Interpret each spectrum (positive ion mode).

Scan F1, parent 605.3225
[279.117,100];
[605.322,66] C33H51O6P2+ (precursor);
[271.209,64] C19H27O+;
[335.181,56];
[215.145,29] C15H19O+;
[223.054,24] C11H12O3P+;
[297.128,14];
[159.082,12] C11H11O+;
[213.166,11] C16H21+;
[243.177,10] C17H23O+
[M+H]+ of C33H50O6P2: Bis (2,4-di-tert-butylphenyl) pentaerythritol diphosphite, CC(C)(C)c1ccc(OP2OCC3(CO2)COP(Oc2ccc(C(C)(C)C)cc2C(C)(C)C)OC3)c(C(C)(C)C)c1, or an isomer much like it. Likely class: Benzene and substituted derivatives. (p = 0.91). RT = 3248 s.
Ranked candidates for C33H50O6P2 [M+H]+: Bis (2,4-di-tert-butylphenyl) pentaerythritol diphosphite, CC(C)(C)c1ccc(OP2OCC3(CO2)COP(Oc2ccc(C(C)(C)C)cc2C(C)(C)C)OC3)c(C(C)(C)C)c1 (41%) | not listed (59%)

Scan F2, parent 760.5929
[184.075,100] C5H15NO4P+;
[314.309,15] C19H40NO2+
Ion C42H83NO8P+, likely [M+H]+ of C42H82NO8P; structure open. Likely class: Glycerophospholipids. (p = 0.98). RT = 3287 s

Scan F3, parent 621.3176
[621.316,100] C33H51O7P2+ (precursor);
[509.191,43] C25H35O7P2+;
[433.159,23] C19H31O7P2+;
[279.118,23];
[271.209,21] C19H27O+;
[453.128,16] C21H27O7P2+;
[335.181,15];
[223.054,14];
[215.145,12] C15H19O+;
[565.254,6] C29H43O7P2+
Ion C33H51O7P2+, likely [M+H]+ of C33H50O7P2; structure open. Likely class: Benzene and substituted derivatives. (p = 0.96). RT = 3247 s.
Ranked candidates for C33H50O7P2 [M+H]+: CC(C)(C)c1ccc(OP2OCC3(CO2)COP(=O)(Oc2ccc(C(C)(C)C)cc2C(C)(C)C)OC3)c(C(C)(C)C)c1 (30%) | CC(C)(C)c1ccc(OP2(=O)OCC3(CO2)COP(=O)(c2ccc(C(C)(C)C)cc2C(C)(C)C)OC3)c(C(C)(C)C)c1 (in silico) (4%) | not listed (66%)

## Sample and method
Sample origin: Mus musculus
Acquired on: LTQ Orbitrap Velos
Study design: Lipidomics of mouse dendritic cells infected with wild-type West Nile virus (NY strain), compared with mock-inoculated and untreated cells. Cells were sampled over a time course from 0 to 24 hours with two biological replicates per condition.
Preparation in this study: Lipid extraction from about 2x10^5 dendritic cells; LC-MS in positive ion mode on an LTQ Orbitrap Velos.
Sample: time: 8 h; method: lipidomics, positive mode, LTQ Orbitrap Velos; treatment: mock inoculum; material: dendritic cells
Title: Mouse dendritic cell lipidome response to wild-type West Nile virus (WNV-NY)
